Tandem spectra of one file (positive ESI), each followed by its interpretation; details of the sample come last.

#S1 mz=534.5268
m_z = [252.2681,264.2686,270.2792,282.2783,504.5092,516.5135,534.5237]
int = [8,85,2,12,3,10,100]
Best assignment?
Ion formula C35H68NO2+; adduct and structure open. Class: Sphingolipids. It comes off at 7.2 min.

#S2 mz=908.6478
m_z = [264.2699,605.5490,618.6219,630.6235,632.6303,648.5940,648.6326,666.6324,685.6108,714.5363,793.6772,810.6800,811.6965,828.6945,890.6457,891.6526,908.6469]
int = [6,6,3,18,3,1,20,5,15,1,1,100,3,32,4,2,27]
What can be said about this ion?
C48H94NO12S+; most likely C48H93NO12S as [M+H]+. No structure assigned. Class: Sphingolipids. It comes off at 7.2 min.

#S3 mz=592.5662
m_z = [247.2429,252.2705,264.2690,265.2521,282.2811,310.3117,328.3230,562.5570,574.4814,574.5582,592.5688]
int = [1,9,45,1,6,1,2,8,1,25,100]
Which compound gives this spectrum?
ceramide; Cer 18:1;O2/20:1; C38H73NO3; [M+H]+. It comes off at 7.3 min.

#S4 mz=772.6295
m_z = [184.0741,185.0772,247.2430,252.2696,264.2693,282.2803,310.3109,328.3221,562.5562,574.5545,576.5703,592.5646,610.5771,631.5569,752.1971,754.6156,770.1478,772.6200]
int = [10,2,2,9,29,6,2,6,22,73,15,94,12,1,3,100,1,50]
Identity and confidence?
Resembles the [M+H]+ spectrum of HexCer 35:1;O2 (m/z 714.5878); the precursor differs by +C3H6O. 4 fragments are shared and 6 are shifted. Formula C44H85NO9, [M+H]+. Treat the relationship as a lead only. It comes off at 7.3 min.

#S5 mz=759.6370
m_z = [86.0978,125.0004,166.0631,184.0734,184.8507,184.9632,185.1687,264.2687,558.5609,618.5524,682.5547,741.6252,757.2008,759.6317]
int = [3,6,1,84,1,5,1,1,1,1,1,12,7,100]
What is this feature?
sphingomyelin; SM 38:1;O2; C43H87N2O6P; [M+H]+. It comes off at 7.3 min.

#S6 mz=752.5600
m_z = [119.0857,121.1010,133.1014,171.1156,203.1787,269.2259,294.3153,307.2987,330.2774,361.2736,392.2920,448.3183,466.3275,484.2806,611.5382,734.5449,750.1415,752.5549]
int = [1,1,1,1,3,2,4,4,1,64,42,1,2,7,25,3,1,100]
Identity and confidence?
Lipid PE O-38:5 (C43H78NO7P, [M+H]+); chains and positions are not fixed. It comes off at 7.5 min.

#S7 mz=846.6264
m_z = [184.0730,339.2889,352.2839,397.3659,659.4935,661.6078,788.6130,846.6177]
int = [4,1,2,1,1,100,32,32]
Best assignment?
C46H89NO10P+; most likely C46H88NO10P as [M+H]+. No structure assigned. It comes off at 7.5 min.

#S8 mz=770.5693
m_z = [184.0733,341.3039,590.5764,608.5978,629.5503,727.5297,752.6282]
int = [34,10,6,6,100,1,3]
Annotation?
Ion formula C43H81NO8P+; adduct and structure open. Class: Glycerophospholipids. It comes off at 7.5 min.

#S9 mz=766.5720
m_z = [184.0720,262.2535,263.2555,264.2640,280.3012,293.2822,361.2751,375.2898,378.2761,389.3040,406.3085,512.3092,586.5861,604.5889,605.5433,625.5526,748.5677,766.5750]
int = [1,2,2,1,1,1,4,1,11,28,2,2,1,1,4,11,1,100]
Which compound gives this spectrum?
Ion formula C44H81NO7P+; adduct and structure open. Class: Glycerophospholipids. It comes off at 7.6 min.

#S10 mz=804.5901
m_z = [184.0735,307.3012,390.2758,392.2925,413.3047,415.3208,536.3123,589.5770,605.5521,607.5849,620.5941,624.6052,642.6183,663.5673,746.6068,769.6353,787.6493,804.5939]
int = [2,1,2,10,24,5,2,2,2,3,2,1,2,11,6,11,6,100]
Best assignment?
Ion formula C47H83NO7P+; adduct and structure open. Class: Glycerophospholipids. It comes off at 7.6 min.

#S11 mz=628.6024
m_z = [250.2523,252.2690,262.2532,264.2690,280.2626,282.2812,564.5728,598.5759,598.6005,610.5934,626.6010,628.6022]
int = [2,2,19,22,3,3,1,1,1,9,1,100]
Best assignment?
Ion formula C42H78NO2+; adduct and structure open. Class: Sphingolipids. It comes off at 7.6 min.

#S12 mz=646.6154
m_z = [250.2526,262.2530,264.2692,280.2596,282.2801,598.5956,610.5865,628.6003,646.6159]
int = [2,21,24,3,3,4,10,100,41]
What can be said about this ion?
C42H80NO3+; most likely C42H79NO3 as [M+H]+. No structure assigned. Class: Sphingolipids. It comes off at 7.6 min.

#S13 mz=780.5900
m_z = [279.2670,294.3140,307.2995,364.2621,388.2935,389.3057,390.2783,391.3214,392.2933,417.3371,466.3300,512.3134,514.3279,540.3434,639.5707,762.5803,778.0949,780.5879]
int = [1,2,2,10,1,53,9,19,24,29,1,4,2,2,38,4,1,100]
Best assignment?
C45H83NO7P+; most likely C45H82NO7P as [M+H]+. No structure assigned. It comes off at 7.7 min.

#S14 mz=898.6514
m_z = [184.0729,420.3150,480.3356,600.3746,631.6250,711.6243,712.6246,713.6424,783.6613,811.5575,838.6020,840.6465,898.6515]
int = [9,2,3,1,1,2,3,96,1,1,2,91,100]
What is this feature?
phosphatidylserine; PS 44:3; C50H92NO10P; [M+H]+. Only the total of carbons and double bonds is known. It comes off at 7.7 min.

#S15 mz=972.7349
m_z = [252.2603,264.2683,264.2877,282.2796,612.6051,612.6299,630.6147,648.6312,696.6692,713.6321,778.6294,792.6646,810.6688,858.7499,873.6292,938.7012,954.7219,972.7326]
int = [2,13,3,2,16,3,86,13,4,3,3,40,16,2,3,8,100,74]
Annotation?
[M+H]+ of C54H101NO13. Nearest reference: Hex2Cer 18:1;O2/24:1; the fit is partial. It comes off at 7.7 min.

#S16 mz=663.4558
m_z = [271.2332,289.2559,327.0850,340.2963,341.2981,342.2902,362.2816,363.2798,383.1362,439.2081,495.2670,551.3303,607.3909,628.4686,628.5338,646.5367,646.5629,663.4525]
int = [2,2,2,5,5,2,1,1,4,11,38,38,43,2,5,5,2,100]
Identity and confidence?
Formula C42H63O4P, ion [M+H]+. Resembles Tris(2,4-di-tert-butylphenyl)phosphate (c1(C(C)(C)C)ccc(OP(=O)(Oc2ccc(C(C)(C)C)cc2C(C)(C)C)Oc2ccc(C(C)(C)C)cc2C(C)(C)C)c(C(C)(C)C)c1) but not peak for peak; possibly an isomer. It comes off at 7.7 min.

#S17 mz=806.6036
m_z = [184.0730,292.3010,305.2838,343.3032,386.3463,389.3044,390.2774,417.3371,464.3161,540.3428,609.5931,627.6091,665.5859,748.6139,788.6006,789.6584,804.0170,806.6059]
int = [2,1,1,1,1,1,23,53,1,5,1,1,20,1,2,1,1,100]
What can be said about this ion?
C47H85NO7P+; most likely C47H84NO7P as [M+H]+. No structure assigned. It comes off at 7.7 min.

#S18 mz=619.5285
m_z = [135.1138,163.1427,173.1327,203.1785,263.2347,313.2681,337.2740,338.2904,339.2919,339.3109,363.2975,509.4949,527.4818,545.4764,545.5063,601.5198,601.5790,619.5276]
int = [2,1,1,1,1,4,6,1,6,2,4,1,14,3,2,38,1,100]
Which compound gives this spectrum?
C39H71O5+; most likely C39H70O5 as [M+H]+. No structure assigned. Class: Glycerolipids. It comes off at 7.8 min.

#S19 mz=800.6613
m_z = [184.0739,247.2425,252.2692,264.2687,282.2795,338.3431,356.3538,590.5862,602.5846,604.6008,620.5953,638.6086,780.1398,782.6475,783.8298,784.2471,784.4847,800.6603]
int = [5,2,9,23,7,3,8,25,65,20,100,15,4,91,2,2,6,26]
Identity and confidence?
C46H90NO9+; most likely C46H89NO9 as [M+H]+. No structure assigned. Class: Fatty Acyls. It comes off at 7.8 min.

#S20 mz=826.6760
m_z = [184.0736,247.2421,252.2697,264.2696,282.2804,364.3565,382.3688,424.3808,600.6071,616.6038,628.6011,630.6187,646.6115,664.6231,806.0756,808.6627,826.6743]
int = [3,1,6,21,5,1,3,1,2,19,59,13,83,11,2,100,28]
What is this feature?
C48H92NO9+; most likely C48H91NO9 as [M+H]+. No structure assigned. It comes off at 7.8 min.

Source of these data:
Source: Mus musculus
Sample: time: 36 weeks of age; strain: BKS (C57BLKS/J); material: sciatic nerve; treatment: control diet; genotype: wild type; method: QTOF positive mode
Title: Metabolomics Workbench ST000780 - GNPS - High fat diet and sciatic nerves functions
